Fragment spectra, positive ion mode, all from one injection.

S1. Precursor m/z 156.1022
53.9396|3.9
55.0548|5.8 [C4H7+]
67.0547|16.7 [C5H7+]
69.0704|6.5 [C5H9+]
78.9973|9.9
81.0338|4.7 [C5H5O+]
81.0701|7.1 [C6H9+]
83.0493|8.5 [C5H7O+]
84.0811|4.9 [C5H10N+]
93.0700|8.7 [C7H9+]
94.0653|3.7
95.0492|8.8 [C6H7O+]
95.0857|7.6 [C7H11+]
97.0077|13.1
97.0285|3.4
97.0650|13.8 [C6H9O+]
106.9921|43.4
109.1013|8.6
110.0602|10.0 [C6H8NO+]
110.0714|21.0
111.0440|10.3 [C6H7O2+]
111.0806|4.9 [C7H11O+]
111.9684|7.4
112.0758|100.0 [C6H10NO+]
113.0792|4.4
114.0551|8.1 [C5H8NO2+]
125.0027|34.6
126.9554|4.6
128.0708|9.0 [C6H10NO2+]
128.1071|3.8
133.9501|3.5
138.0547|4.6
139.0755|8.3 [C8H11O2+]
139.0867|3.1
140.0708|3.7
156.1021|11.3 [C8H14NO2+ precursor]
Result: Composition C8H14NO2+; not identified further. (p = 0.97). Retention 0.7 min.

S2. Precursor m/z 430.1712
60.9900|4.7
61.0178|5.2
62.9279|5.6
63.9425|5.3
64.0253|4.6
76.9733|5.7
77.9489|5.6
90.9768|22.2
91.8912|14.1
158.9649|12.9
159.0656|7.6 [C7H11O4+]
172.9787|6.5
191.1070|100.0 [C12H15O2+]
219.1022|26.4 [C13H15O3+]
226.9518|19.7
229.0435|6.9
382.9468|7.2
Result: Ion C19H28NO10+, likely [M+NH4]+ of C19H24O10; structure open. (p = 0.93). Retention 2.9 min.

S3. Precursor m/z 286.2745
57.0704|10.9 [C4H9+]
68.0587|3.3
71.0859|6.2 [C5H11+]
80.9484|5.0
82.9451|5.8
85.1015|6.3 [C6H13+]
86.0602|42.1 [C4H8NO+]
88.0759|8.9 [C4H10NO+]
91.8904|12.1
94.1170|4.1
95.0856|7.0 [C7H11+]
95.9347|4.4
100.0759|7.7 [C5H10NO+]
106.0864|9.2 [C4H12NO2+]
146.9716|3.6
151.1122|4.3 [C10H15O+]
162.1877|4.0
162.8232|4.3
268.2639|100.0 [C17H34NO+]
269.2671|11.3
286.2745|36.4 [C17H36NO2+ precursor]
Result: Composition C17H36NO2+; not identified further. (p = 1.00). Retention 4.3 min.

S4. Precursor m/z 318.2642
55.0184|4.1 [C3H3O+]
113.0598|22.7 [C6H9O2+]
129.0547|7.0 [C6H9O3+]
136.0970|5.6 [C5H14NO3+]
226.2168|100.0 [C14H28NO+]
227.2201|12.3
256.2637|3.5
Result: Best ion formula, uncertain: C17H36NO4+. Another ion of the same compound would help confirm this. (p = 0.89). Retention 4.4 min.

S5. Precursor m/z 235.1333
53.9414|6.1
56.0139|5.7
57.0704|100.0 [C4H9+]
59.0498|6.8 [C3H7O+]
59.8970|5.5
73.0288|43.8 [C3H5O2+]
73.0512|6.3
81.0338|9.1 [C5H5O+]
82.0653|11.0
89.0598|9.3
90.9768|14.7
93.0699|8.1 [C7H9+]
101.0599|13.3 [C5H9O2+]
111.0443|17.5 [C6H7O2+]
114.9197|6.3
116.8657|6.5
125.9381|6.5
137.0967|7.5 [C9H13O+]
161.0600|13.1 [C10H9O2+]
173.0804|7.4
179.0702|43.9 [C10H11O3+]
185.1420|7.1
188.0919|25.3
189.1023|8.6
190.0872|8.9
194.0812|14.7
199.0868|14.4
216.8945|7.0
217.0978|16.4
235.1329|75.7 [C14H19O3+ precursor]
Result: Composition C14H19O3+; not identified further. (p = 0.98). Retention 4.5 min.

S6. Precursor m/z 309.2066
53.9148|4.8
57.0704|24.7 [C4H9+]
65.0771|6.5
69.0704|6.4 [C5H9+]
71.0085|5.7
71.0858|32.3 [C5H11+]
83.0857|6.9 [C6H11+]
85.1014|21.4 [C6H13+]
89.0599|83.2
90.0632|7.2
90.9768|15.9
91.8900|9.1
91.8925|10.5
95.0857|5.9 [C7H11+]
101.0598|7.1 [C5H9O2+]
106.1283|7.0
107.0857|10.7 [C8H11+]
109.1014|14.0 [C8H13+]
133.0864|8.9
139.8544|6.6
151.0966|100.0 [C6H15O4+]
152.1001|14.8
156.0117|9.2
165.0911|27.8 [C10H13O2+]
166.0943|7.4
193.1226|24.5 [C12H17O2+]
291.1958|34.9 [C18H27O3+]
Result: Composition C18H29O4+; not identified further. (p = 0.93). Retention 5.2 min.

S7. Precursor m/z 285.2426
55.0548|6.3 [C4H7+]
57.0340|16.9 [C3H5O+]
57.0704|65.5 [C4H9+]
57.9772|3.6
58.0657|4.0
60.0055|3.6
60.0813|5.6
67.0547|13.9 [C5H7+]
69.0703|20.3 [C5H9+]
71.0859|47.5 [C5H11+]
80.9481|26.9
81.0701|20.0 [C6H9+]
83.0857|10.2 [C6H11+]
85.1014|28.0 [C6H13+]
89.0599|7.7
90.9768|11.1
91.8922|5.7
93.0701|3.9
95.0857|38.0 [C7H11+]
97.1013|11.3 [C7H13+]
98.1047|4.8
103.0755|7.5 [C5H11O2+]
103.9726|3.9
109.1013|18.4 [C8H13+]
111.1170|5.6 [C8H15+]
117.1202|3.9
123.1169|10.3 [C9H15+]
135.1172|7.4
147.9467|4.2
150.0138|4.5
150.0550|5.5
154.8904|4.0
211.2060|5.1 [C14H27O+]
229.2165|9.2 [C14H29O2+]
269.2119|6.5
285.2427|100.0 [C17H33O3+ precursor]
Result: Lipid MG 14:0 (C17H34O4, [M+H-H2O]+), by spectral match. Branching and the place of the chain on the backbone are not determined. Retention 5.7 min.

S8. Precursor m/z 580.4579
62.0606|7.6 [C2H8NO+]
69.0703|6.0 [C5H9+]
81.0702|22.7 [C6H9+]
84.0809|15.8 [C5H10N+]
91.8914|10.2
102.0915|64.1 [C5H12NO+]
103.0944|5.2
115.0391|12.1 [C5H7O3+]
119.0857|11.8 [C9H11+]
123.1170|43.6 [C9H15+]
152.0494|4.7 [C11H6N+]
233.8454|6.3
309.2794|67.1 [C20H37O2+]
310.2824|9.3
366.3372|100.0 [C23H44NO2+]
367.3410|25.0
463.9569|6.0
580.4579|14.5 [C34H62NO6+ precursor]
Result: Best ion formula, uncertain: C34H62NO6+. (p = 0.88). Retention 6.0 min.

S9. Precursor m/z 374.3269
55.0548|16.3 [C4H7+]
57.0704|21.8 [C4H9+]
67.0546|27.3 [C5H7+]
69.0703|37.2 [C5H9+]
71.0859|14.5 [C5H11+]
79.0546|12.0 [C6H7+]
81.0702|65.2 [C6H9+]
83.0857|47.5 [C6H11+]
85.0650|8.7 [C5H9O+]
85.1016|7.2 [C6H13+]
93.0700|15.2 [C7H9+]
95.0856|61.0 [C7H11+]
97.0648|8.7 [C6H9O+]
97.1013|23.7 [C7H13+]
102.0914|20.3
107.0857|12.6 [C8H11+]
109.1014|50.0 [C8H13+]
111.1171|16.1 [C8H15+]
121.1013|71.1 [C9H13+]
122.1047|12.1
123.1169|27.1 [C9H15+]
135.1170|70.6 [C10H15+]
137.1324|14.3 [C10H17+]
149.1329|16.7 [C11H17+]
163.1485|20.8 [C12H19+]
242.8896|7.2
247.2420|69.0 [C18H31+]
248.2453|13.2
265.2531|100.0 [C18H33O+]
266.2562|27.2
283.2631|10.0 [C18H35O2+]
311.2940|10.3 [C20H39O2+]
333.1509|11.2
335.1668|44.0
339.2903|69.4 [C21H39O3+]
340.2932|17.4
Result: Composition C21H44NO4+; not identified further. (p = 1.00). Retention 6.5 min.

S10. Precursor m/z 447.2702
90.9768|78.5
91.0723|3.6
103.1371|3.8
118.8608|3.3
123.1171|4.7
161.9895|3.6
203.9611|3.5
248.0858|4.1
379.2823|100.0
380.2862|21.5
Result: Unassigned. Retention 6.5 min.

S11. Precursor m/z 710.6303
55.0547|7.4 [C4H7+]
57.0705|58.8 [C4H9+]
67.0546|22.2 [C5H7+]
69.0703|13.6 [C5H9+]
71.0859|39.6 [C5H11+]
74.0968|40.1
81.0701|28.1 [C6H9+]
83.0858|21.4 [C6H11+]
85.1014|19.3 [C6H13+]
89.0598|12.3
91.8896|11.5
91.8926|14.1
95.0856|59.6 [C7H11+]
97.1013|11.6 [C7H13+]
109.1014|38.4 [C8H13+]
110.1049|5.8
111.1169|5.8 [C8H15+]
121.1013|9.3 [C9H13+]
123.1170|14.2 [C9H15+]
142.1235|5.9
155.1432|19.0 [C10H19O+]
155.9038|5.7
183.1746|12.5 [C12H23O+]
243.1713|6.1
253.0651|7.3
411.3474|100.0 [C25H47O4+]
412.3509|22.9
439.3780|23.2 [C27H51O4+]
467.4088|10.6
493.4260|24.3 [C31H57O4+]
495.4426|26.5 [C31H59O4+]
521.4565|21.2 [C33H61O4+]
522.4600|7.8
641.9068|6.8
676.4625|6.8
698.1044|8.7
Result: Composition C43H84NO6+; not identified further. (p = 0.99). Retention 6.5 min.

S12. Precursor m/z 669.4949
55.0548|3.1
71.0733|7.6
81.0701|3.8
83.0856|4.0
86.0966|100.0 [C5H12N+]
93.0701|3.6
95.0857|3.6
146.9820|88.7 [C2H5NaO4P+]
224.2014|5.5 [C14H26NO+]
486.4289|37.8 [C30H57NNaO2+]
487.4317|10.5
610.4214|9.2 [C32H62NNaO6P+]
611.4247|3.2
669.4960|3.7 [C35H71N2NaO6P+ precursor]
Result: Ion C35H71N2NaO6P+, likely [M+Na]+ of C35H71N2O6P; structure open. (p = 0.94). Retention 6.6 min.

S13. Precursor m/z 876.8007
55.0548|21.8 [C4H7+]
57.0704|53.9 [C4H9+]
67.0547|51.2 [C5H7+]
69.0703|52.1 [C5H9+]
71.0859|38.3 [C5H11+]
79.0546|12.7 [C6H7+]
81.0702|78.7 [C6H9+]
82.0734|4.4
83.0858|60.9 [C6H11+]
85.0651|6.6 [C5H9O+]
85.1014|23.8 [C6H13+]
86.0968|5.2
91.8909|5.8
93.0700|16.9 [C7H9+]
95.0857|100.0 [C7H11+]
96.0890|7.6
97.0650|3.4
97.1014|29.6 [C7H13+]
98.1047|3.4
99.0805|3.4
107.0856|14.1 [C8H11+]
109.1014|55.1 [C8H13+]
110.1045|4.4
111.1169|8.6 [C8H15+]
121.1014|26.7 [C9H13+]
123.1170|17.8 [C9H15+]
133.1012|3.6
135.1170|28.5 [C10H15+]
149.1328|9.2 [C11H17+]
184.0737|4.3
239.2363|4.3
247.2424|4.4 [C18H31+]
265.2534|9.4 [C18H33O+]
313.2738|4.6 [C19H37O3+]
577.5200|9.9 [C37H69O4+]
578.5225|5.7
Result: Ion C55H106NO6+, likely [M+NH4]+ of C55H102O6; structure open. (p = 0.97). Retention 6.9 min.

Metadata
Species: Homo sapiens
Acquired on: Q Exactive
Material: human milk
Tags: Human milk, Breastmilk
Accession: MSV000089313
